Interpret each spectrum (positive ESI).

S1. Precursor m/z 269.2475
(81.071) 193 C6H9+ (loss of C11H24O2)
(83.086) 280 C6H11+ (loss of C11H22O2)
(85.065) 127 C5H9O+ (loss of C12H24O)
(95.086) 351 C7H11+ (loss of C10H22O2)
(97.102) 182 C7H13+ (loss of C10H20O2)
(107.086) 169 C8H11+ (loss of C9H22O2)
(109.102) 999 C8H13+ (loss of C9H20O2)
(111.117) 187 C8H15+ (loss of C9H18O2)
(121.101) 233 C9H13+ (loss of C8H20O2)
(123.117) 719 C9H15+ (loss of C8H18O2)
(127.112) 233 C8H15O+ (loss of C9H18O)
(135.117) 195 C10H15+ (loss of C7H18O2)
(137.133) 445 C10H17+ (loss of C7H16O2)
(149.133) 271
(151.148) 115 C11H19+ (loss of C6H14O2)
(163.148) 196
(177.164) 127
(191.180) 259 C14H23+ (loss of C3H10O2)
(193.195) 60 C14H25+ (loss of C3H8O2)
(228.232) 68
(233.226) 202 C17H29+ (loss of 2 H2O)
(269.246) 182 C17H33O2+ (precursor)
Annotation: C17H33O2+; most likely C17H32O2 as [M+H]+. No structure assigned. Confidence 0.83. Observed at 10.5 min.

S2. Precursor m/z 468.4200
(81.071) 999 C6H9+
(83.086) 132 C6H11+
(89.060) 292
(93.070) 158 C7H9+
(95.086) 663 C7H11+
(97.102) 125 C7H13+
(107.086) 284 C8H11+
(109.102) 569 C8H13+
(121.101) 546 C9H13+
(123.117) 371 C9H15+
(133.086) 175
(133.102) 121 C10H13+
(135.117) 352 C10H15+
(137.133) 218 C10H17+
(149.133) 270 C11H17+
(161.133) 122 C12H17+
(163.149) 150 C12H19+
(175.149) 104 C13H19+
(177.165) 119 C13H21+
(191.180) 185 C14H23+
(212.238) 107 C14H30N+
(468.420) 824 C32H54NO+ (precursor)
Annotation: Best ion formula, uncertain: C32H54NO+. Confidence 0.53. Observed at 10.6 min.
Structure candidates for C32H53NO [M+H]+, most likely first: C=C(C)C1CCC2(C)CCC3(C)C(CCC4C5(C)CCC(NC(C)=O)C(C)(C)C5CCC43C)C12 (in silico) (0.07); CC(=O)N(CC=C(C)CCC=C(C)CCC=C(C)C)CC=C(C)CCC=C(C)CCC=C(C)C (0.04); other (0.89)

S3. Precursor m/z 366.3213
(83.086) 72 C6H11+
(85.066) 30
(85.102) 182 C6H13+
(89.060) 999
(95.086) 26
(97.065) 34
(97.102) 67 C7H13+
(107.071) 70 C4H11O3+
(109.102) 25
(111.117) 35
(113.060) 35
(133.086) 430
(149.023) 27
(151.097) 69 C6H15O4+
(177.112) 123
(195.123) 629 C8H19O5+ (loss of C11H25N)
(217.071) 28
(243.231) 21
(324.362) 80
(325.215) 21
(348.291) 22
(349.296) 350 C19H41O5+ (loss of NH3)
Annotation: C19H44NO5+; most likely C19H40O5 as [M+NH4]+. No structure assigned. Likely class: Organooxygen compounds. Confidence 0.97. Observed at 10.7 min.
Structure candidates for C19H40O5 [M+NH4]+, most likely first: 2-[2-[2-(2-undecoxyethoxy)ethoxy]ethoxy]ethanol, CCCCCCCCCCCOCCOCCOCCOCCO (0.49); other (0.51)

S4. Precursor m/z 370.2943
(81.070) 25
(85.102) 250 C6H13+
(87.045) 33
(89.060) 290
(91.055) 34
(93.070) 76 C7H9+
(95.016) 34
(95.050) 28
(97.102) 30
(111.117) 157 C8H15+
(118.032) 40
(121.065) 644 C8H9O+
(133.086) 191
(136.043) 202
(139.075) 58 C8H11O2+
(143.143) 24
(147.081) 28
(165.091) 553 C10H13O2+
(209.118) 36
(227.128) 999 C12H19O4+ (loss of C9H21N)
(325.330) 45
(335.297) 27
Annotation: C21H40NO4+; most likely C21H36O4 as [M+NH4]+. No structure assigned. Likely class: Phenol ethers. Confidence 0.97. Observed at 10.7 min.
Structure candidates for C21H36O4 [M+NH4]+, most likely first: CCCCCCC(C)(C)c1ccc(OCCOCCOCCO)cc1 (0.29); other (0.71)

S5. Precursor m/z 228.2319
(81.070) 264 C6H9+ (loss of C8H21NO)
(83.086) 247 C6H11+ (loss of C8H19NO)
(93.070) 93 C7H9+ (loss of C7H21NO)
(95.086) 675 C7H11+ (loss of C7H19NO)
(97.065) 60 C6H9O+ (loss of C8H21N)
(97.102) 190 C7H13+ (loss of C7H17NO)
(105.070) 53
(107.086) 56 C8H11+ (loss of C6H19NO)
(109.102) 427 C8H13+ (loss of C6H17NO)
(111.081) 77 C7H11O+ (loss of C7H19N)
(119.086) 126
(119.975) 73
(133.101) 152
(137.096) 63
(147.117) 89
(151.148) 88 C11H19+ (loss of C3H11NO)
(163.965) 110
(175.148) 548
(187.189) 120
(193.159) 245
(211.169) 79
(228.232) 999 C14H30NO+ (precursor)
Annotation: The ion is C14H30NO+. Confidence 0.97. Observed at 10.8 min.

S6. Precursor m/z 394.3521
(83.086) 47 C6H11+
(85.065) 282 C5H9O+
(85.102) 372 C6H13+
(89.060) 739
(95.086) 40
(97.065) 65 C6H9O+
(97.102) 56 C7H13+
(99.045) 28
(99.117) 53 C7H15+
(101.060) 23
(107.071) 58 C4H11O3+
(113.096) 999 C7H13O+
(113.133) 26
(133.086) 442
(149.023) 173
(151.096) 60 C6H15O4+
(177.112) 109
(195.123) 727 C8H19O5+ (loss of C13H29N)
(227.201) 25
(349.295) 30
(352.394) 22
(377.326) 574 C21H45O5+ (loss of NH3)
Annotation: C21H48NO5+; most likely C21H44O5 as [M+NH4]+. No structure assigned. Likely class: Organooxygen compounds. Confidence 0.94. Observed at 10.9 min.
Structure candidates for C21H44O5 [M+NH4]+, most likely first: 2-[2-[2-(2-tridecoxyethoxy)ethoxy]ethoxy]ethanol, CCCCCCCCCCCCCOCCOCCOCCOCCO (0.39); 2-[2-[2-[2-(11-methyldodecoxy)ethoxy]ethoxy]ethoxy]ethanol, CC(C)CCCCCCCCCCOCCOCCOCCOCCO (0.11); CCCCCCCCCC(C)CCOCCOCCOCCOCCO (in silico) (0.03); other (0.47)

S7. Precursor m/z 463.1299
(91.058) 135 C4H11S+
(95.086) 24
(113.000) 22
(123.081) 33
(149.045) 71
(167.056) 183
(223.064) 550
(225.043) 479
(227.022) 88
(266.999) 21
(268.978) 29
(281.050) 88
(283.030) 81
(285.010) 140
(297.083) 65 C20H10FN2+ (loss of C3H12F2O3S)
(299.062) 999 C16H13NO3S+•
(303.021) 21
(355.070) 190 C19H10F3N2O2+ (loss of C4H12OS)
(359.029) 44
Annotation: The ion is C23H22F3N2O3S+. Confidence 0.97. Observed at 10.9 min.

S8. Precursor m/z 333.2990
(81.070) 55 C6H9+
(83.086) 66 C6H11+
(85.102) 473 C6H13+
(88.040) 33
(89.060) 999
(91.055) 38
(95.086) 128 C7H11+
(97.101) 31
(99.117) 42 C7H15+
(104.968) 110
(107.070) 58 C4H11O3+
(109.102) 253 C8H13+
(121.101) 59 C9H13+
(122.979) 86
(123.081) 44 C8H11O+
(123.117) 81 C9H15+
(133.086) 212
(137.132) 39
(149.132) 43 C11H17+ (loss of C8H24O4)
(151.097) 619 C6H15O4+ (loss of C13H26)
(151.148) 108 C11H19+ (loss of C8H22O4)
(251.046) 76
Annotation: The ion is C19H41O4+. Likely class: Organooxygen compounds. Confidence 1.00. Observed at 10.9 min.

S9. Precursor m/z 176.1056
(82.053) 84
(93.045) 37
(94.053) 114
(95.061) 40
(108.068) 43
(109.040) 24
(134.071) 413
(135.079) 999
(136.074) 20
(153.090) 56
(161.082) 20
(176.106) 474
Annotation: No confident match or formula. Observed at 11.0 min.

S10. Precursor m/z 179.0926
(83.061) 28
(95.061) 245 C5H7N2+ (loss of C3H4N2O)
(96.056) 44 C4H6N3+ (loss of C4H5NO)
(97.040) 43 C4H5N2O+ (loss of C4H6N2)
(97.076) 75 C5H9N2+ (loss of C3H2N2O)
(109.076) 32
(110.072) 62 C5H8N3+ (loss of C3H3NO)
(111.092) 44 C6H11N2+ (loss of C2N2O)
(112.087) 26
(120.056) 62 C6H6N3+ (loss of C2H5NO)
(121.076) 44 C7H9N2+ (loss of CH2N2O)
(124.087) 32
(136.087) 96 C7H10N3+ (loss of HNCO)
(137.082) 999 C6H9N4+ (loss of C2H2O)
(137.107) 27
(138.066) 48 C6H8N3O+ (loss of C2H3N)
(138.103) 145
(139.110) 26
(152.118) 27
(161.082) 38
(162.102) 100
(179.093) 240 C8H11N4O+ (precursor)
Annotation: The ion is C8H11N4O+. Confidence 0.96. Observed at 11.1 min.

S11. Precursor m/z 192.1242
(83.061) 90 C4H7N2+ (loss of C5H7N3)
(95.061) 68 C5H7N2+ (loss of C4H7N3)
(98.072) 65 C4H8N3+ (loss of C5H6N2)
(108.056) 133 C5H6N3+ (loss of C4H8N2)
(109.076) 208 C6H9N2+ (loss of C3H5N3)
(110.072) 370 C5H8N3+ (loss of C4H6N2)
(111.079) 238
(112.087) 232 C5H10N3+ (loss of C4H4N2)
(122.072) 89 C6H8N3+ (loss of C3H6N2)
(124.087) 177 C6H10N3+ (loss of C3H4N2)
(134.071) 162 C7H8N3+ (loss of C2H6N2)
(136.087) 73 C7H10N3+ (loss of C2H4N2)
(138.103) 64 C7H12N3+ (loss of C2H2N2)
(148.087) 60 C8H10N3+ (loss of CH4N2)
(149.082) 273 C7H9N4+ (loss of C2H5N)
(150.090) 77 C7H10N4+•
(150.102) 235 C8H12N3+ (loss of CH2N2)
(151.098) 594 C7H11N4+ (loss of C2H3N)
(152.106) 133 C7H12N4+•
(165.113) 78 C8H13N4+ (loss of HCN)
(175.098) 287 C9H11N4+ (loss of NH3)
(192.124) 999 C9H14N5+ (precursor)
Annotation: The ion is C9H14N5+. Confidence 1.00. Observed at 11.2 min.

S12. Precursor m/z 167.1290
(85.077) 21
(109.076) 71 C6H9N2+ (loss of C2H6N2)
(111.092) 27
(112.087) 21
(124.087) 42 C6H10N3+ (loss of C2H5N)
(125.082) 999 C5H9N4+ (loss of C3H6)
(126.103) 44 C6H12N3+ (loss of C2H3N)
(150.103) 111 C8H12N3+ (loss of NH3)
(167.129) 144 C8H15N4+ (precursor)
Annotation: C8H15N4+; most likely C8H14N4 as [M+H]+. No structure assigned. Confidence 0.89. Observed at 11.2 min.

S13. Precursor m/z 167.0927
(83.061) 25
(85.077) 29
(97.076) 22
(109.076) 89 C6H9N2+ (loss of CH2N2O)
(110.084) 21
(111.092) 33
(112.087) 27
(124.087) 49 C6H10N3+ (loss of HNCO)
(125.082) 999 C5H9N4+ (loss of C2H2O)
(126.103) 56
(150.103) 148
(167.093) 142 C7H11N4O+ (precursor)
Annotation: C7H11N4O+; most likely C7H10N4O as [M+H]+. No structure assigned. Likely class: Organonitrogen compounds. Confidence 0.94. Observed at 11.2 min.
Structure candidates for C7H10N4O [M+H]+, most likely first: CC(=O)Nc1nc(C)nc(C)n1 (in silico) (0.06); CC(=O)Nc1nnc(C)c(C)n1 (in silico) (0.05); N-[6-(methylamino)pyrimidin-4-yl]acetamide, CNc1cc(NC(C)=O)ncn1 (0.04); other (0.85)

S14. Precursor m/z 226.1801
(79.055) 190 C6H7+ (loss of C7H17NO2)
(81.070) 829 C6H9+ (loss of C7H15NO2)
(83.086) 166 C6H11+ (loss of C7H13NO2)
(91.055) 158 C7H7+ (loss of C6H17NO2)
(93.070) 342 C7H9+ (loss of C6H15NO2)
(95.086) 734 C7H11+ (loss of C6H13NO2)
(97.065) 113 C6H9O+ (loss of C7H15NO)
(107.086) 555 C8H11+ (loss of C5H13NO2)
(109.101) 136 C8H13+ (loss of C5H11NO2)
(114.956) 140
(117.980) 180
(121.101) 229 C9H13+ (loss of C4H11NO2)
(131.086) 442 C10H11+ (loss of C3H13NO2)
(147.117) 177 C11H15+ (loss of C2H9NO2)
(149.132) 243 C11H17+ (loss of C2H7NO2)
(161.969) 306
(163.148) 348 C12H19+ (loss of CH5NO2)
(173.132) 999 C13H17+ (loss of 2 H2O + NH3)
(180.175) 160 C12H22N+ (loss of CH2O2)
(191.143) 270 C13H19O+ (loss of H2O + NH3)
(209.154) 284 C13H21O2+ (loss of NH3)
(226.180) 475 C13H24NO2+ (precursor)
Annotation: The ion is C13H24NO2+. Confidence 1.00. Observed at 11.4 min.

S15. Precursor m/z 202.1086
(79.030) 43 C4H3N2+ (loss of C6H9N3)
(81.045) 27
(93.045) 65 C5H5N2+ (loss of C5H7N3)
(95.061) 29
(107.061) 25
(119.061) 27
(120.056) 250 C6H6N3+ (loss of C4H6N2)
(121.064) 77
(122.072) 27
(134.071) 105 C7H8N3+ (loss of C3H4N2)
(136.087) 30
(138.066) 28
(160.087) 32
(161.082) 999 C8H9N4+ (loss of C2H3N)
(162.090) 109 C8H10N4+•
(175.098) 94 C9H11N4+ (loss of HCN)
(179.093) 151
(185.082) 26
(202.109) 529 C10H12N5+ (precursor)
Annotation: The ion is C10H12N5+. Confidence 0.99. Observed at 11.4 min.

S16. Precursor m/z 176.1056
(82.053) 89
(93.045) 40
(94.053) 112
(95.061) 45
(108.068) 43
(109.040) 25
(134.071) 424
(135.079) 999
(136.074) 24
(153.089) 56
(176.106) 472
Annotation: No confident match or formula. Observed at 11.4 min.

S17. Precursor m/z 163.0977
(81.045) 192 C4H5N2+ (loss of C4H6N2)
(81.070) 16
(82.053) 141
(83.061) 22
(95.061) 115 C5H7N2+ (loss of C3H4N2)
(95.086) 16
(97.076) 82 C5H9N2+ (loss of C3H2N2)
(105.045) 20
(107.061) 16
(107.086) 17
(110.072) 28
(120.056) 32 C6H6N3+ (loss of C2H5N)
(121.076) 63 C7H9N2+ (loss of CH2N2)
(121.101) 21
(122.071) 713 C6H8N3+ (loss of C2H3N)
(123.079) 204 C6H9N3+•
(136.087) 334 C7H10N3+ (loss of HCN)
(140.082) 73
(146.071) 52 C8H8N3+ (loss of NH3)
(163.098) 999 C8H11N4+ (precursor)
Annotation: The ion is C8H11N4+. Confidence 1.00. Observed at 11.4 min.

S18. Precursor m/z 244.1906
(81.070) 547 C6H9+ (loss of C7H17NO3)
(83.086) 571 C6H11+ (loss of C7H15NO3)
(93.070) 167 C7H9+ (loss of C6H17NO3)
(95.086) 332 C7H11+ (loss of C6H15NO3)
(97.065) 117 C6H9O+ (loss of C7H17NO2)
(97.102) 551 C7H13+ (loss of C6H13NO3)
(107.086) 316 C8H11+ (loss of C5H15NO3)
(109.102) 85 C8H13+ (loss of C5H13NO3)
(111.081) 142 C7H11O+ (loss of C6H15NO2)
(111.117) 83 C8H15+ (loss of C5H11NO3)
(121.101) 370 C9H13+ (loss of C4H13NO3)
(125.096) 81 C8H13O+ (loss of C5H13NO2)
(133.101) 80 C10H13+ (loss of C3H13NO3)
(163.148) 999 C12H19+ (loss of CH7NO3)
(173.133) 98 C13H17+ (loss of H9NO3)
(180.175) 131 C12H22N+ (loss of CH2O2 + H2O)
(181.159) 781 C12H21O+ (loss of CH5NO2)
(198.185) 122 C12H24NO+ (loss of CH2O2)
(209.153) 118 C13H21O2+ (loss of H2O + NH3)
(226.180) 545 C13H24NO2+ (loss of H2O)
(227.164) 92
(244.191) 200 C13H26NO3+ (precursor)
Annotation: The ion is C13H26NO3+. Confidence 1.00. Observed at 11.4 min.

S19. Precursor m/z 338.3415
(81.070) 285 C6H9+
(83.086) 459 C6H11+
(85.102) 110 C6H13+
(93.070) 120 C7H9+
(95.086) 310 C7H11+
(97.065) 137 C6H9O+
(97.102) 446 C7H13+
(100.076) 132 C5H10NO+
(107.086) 129 C8H11+
(109.102) 198 C8H13+
(111.081) 127 C7H11O+
(111.117) 231 C8H15+
(114.092) 131 C6H12NO+
(121.101) 198 C9H13+
(123.117) 120 C9H15+
(125.096) 116 C8H13O+
(135.117) 246 C10H15+
(149.133) 195 C11H17+ (loss of C11H27NO)
(163.148) 102 C12H19+ (loss of C10H25NO)
(303.304) 314
(321.315) 398
(338.342) 999 C22H44NO+ (precursor)
Annotation: The ion is C22H44NO+. Likely class: Fatty Acyls. Confidence 1.00. Observed at 11.6 min.

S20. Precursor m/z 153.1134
(83.061) 34
(85.077) 150 C4H9N2+ (loss of C3H4N2)
(89.002) 26
(95.061) 221 C5H7N2+ (loss of C2H6N2)
(97.076) 27
(98.072) 21
(109.076) 75 C6H9N2+ (loss of CH4N2)
(110.072) 456 C5H8N3+ (loss of C2H5N)
(111.079) 800
(111.091) 258 C6H11N2+ (loss of CH2N2)
(112.087) 999 C5H10N3+ (loss of C2H3N)
(126.103) 44 C6H12N3+ (loss of HCN)
(135.080) 28
(136.087) 370 C7H10N3+ (loss of NH3)
(153.113) 866 C7H13N4+ (precursor)
Annotation: The ion is C7H13N4+. Confidence 1.00. Observed at 11.6 min.

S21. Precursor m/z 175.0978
(80.050) 20
(81.045) 19
(83.061) 106 C4H7N2+ (loss of C5H4N2)
(87.045) 21
(92.037) 36
(93.041) 25
(93.046) 168 C5H5N2+ (loss of C4H6N2)
(95.061) 31 C5H7N2+ (loss of C4H4N2)
(107.061) 113 C6H7N2+ (loss of C3H4N2)
(108.068) 24
(109.076) 28 C6H9N2+ (loss of C3H2N2)
(111.056) 29
(121.076) 27 C7H9N2+ (loss of C2H2N2)
(122.072) 32 C6H8N3+ (loss of C3H3N)
(132.056) 19
(133.064) 32
(133.077) 27 C8H9N2+ (loss of CH2N2)
(134.072) 534 C7H8N3+ (loss of C2H3N)
(135.079) 270 C7H9N3+•
(148.087) 174 C8H10N3+ (loss of HCN)
(158.071) 58 C9H8N3+ (loss of NH3)
(175.098) 999 C9H11N4+ (precursor)
Annotation: The ion is C9H11N4+. Confidence 0.97. Observed at 11.6 min.

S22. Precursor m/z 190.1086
(80.050) 96 C5H6N+ (loss of C4H6N4)
(81.045) 61 C4H5N2+ (loss of C5H7N3)
(83.061) 32
(85.040) 35
(95.061) 40 C5H7N2+ (loss of C4H5N3)
(107.061) 82 C6H7N2+ (loss of C3H5N3)
(108.056) 138 C5H6N3+ (loss of C4H6N2)
(110.072) 103 C5H8N3+ (loss of C4H4N2)
(111.079) 60
(122.071) 166 C6H8N3+ (loss of C3H4N2)
(124.087) 100 C6H10N3+ (loss of C3H2N2)
(132.056) 39
(136.087) 45 C7H10N3+ (loss of C2H2N2)
(147.066) 49 C7H7N4+ (loss of C2H5N)
(148.074) 30
(148.087) 148 C8H10N3+ (loss of CH2N2)
(149.023) 48
(149.082) 999 C7H9N4+ (loss of C2H3N)
(150.090) 192 C7H10N4+•
(163.098) 166 C8H11N4+ (loss of HCN)
(173.082) 162 C9H9N4+ (loss of NH3)
(190.108) 610 C9H12N5+ (precursor)
Annotation: The ion is C9H12N5+. Confidence 0.99. Observed at 11.6 min.

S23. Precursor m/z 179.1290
(83.061) 34
(95.061) 236 C5H7N2+ (loss of C4H8N2)
(96.056) 45 C4H6N3+ (loss of C5H9N)
(97.040) 42
(97.076) 84 C5H9N2+ (loss of C4H6N2)
(109.076) 36
(110.072) 62 C5H8N3+ (loss of C4H7N)
(111.092) 51 C6H11N2+ (loss of C3H4N2)
(120.056) 56 C6H6N3+ (loss of C3H9N)
(121.076) 60 C7H9N2+ (loss of C2H6N2)
(122.072) 32
(124.087) 37
(136.087) 98 C7H10N3+ (loss of C2H5N)
(137.082) 999 C6H9N4+ (loss of C3H6)
(137.107) 31
(138.066) 62
(138.103) 140 C7H12N3+ (loss of C2H3N)
(139.110) 28
(152.118) 35
(161.082) 38
(162.102) 123 C9H12N3+ (loss of NH3)
(179.129) 357 C9H15N4+ (precursor)
Annotation: The ion is C9H15N4+. Confidence 0.99. Observed at 11.6 min.

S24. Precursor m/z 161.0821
(79.030) 119 C4H3N2+ (loss of C4H6N2)
(93.045) 180 C5H5N2+ (loss of C3H4N2)
(95.061) 26
(96.045) 24
(107.061) 38
(119.061) 35
(120.056) 999 C6H6N3+ (loss of C2H3N)
(121.064) 644 C6H7N3+•
(134.071) 177 C7H8N3+ (loss of HCN)
(138.066) 190
(161.082) 919 C8H9N4+ (precursor)
Annotation: The ion is C8H9N4+. Confidence 1.00. Observed at 11.8 min.

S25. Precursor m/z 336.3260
(81.071) 785 C6H9+
(83.086) 542 C6H11+
(95.086) 937 C7H11+
(97.065) 734 C6H9O+
(97.102) 503 C7H13+
(99.045) 330
(101.060) 540
(109.065) 236 C7H9O+
(109.102) 673 C8H13+
(111.081) 219 C7H11O+
(111.117) 229 C8H15+
(113.060) 253
(115.076) 665
(121.101) 365 C9H13+
(123.081) 582 C8H11O+
(123.117) 369 C9H15+
(135.117) 360 C10H15+
(149.133) 227 C11H17+ (loss of C11H25NO)
(169.086) 231
(301.289) 545
(319.300) 999 C22H39O+ (loss of NH3)
(336.326) 601 C22H42NO+ (precursor)
Annotation: C22H42NO+; most likely C22H41NO as [M+H]+. No structure assigned. Confidence 0.91. Observed at 11.9 min.

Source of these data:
Mass spectrometer: Q Exactive
Run type: blank
Method: Q Exactive, positive mode, top5 DDA
Title: Pseudonitzschia Cell Extracts 191228
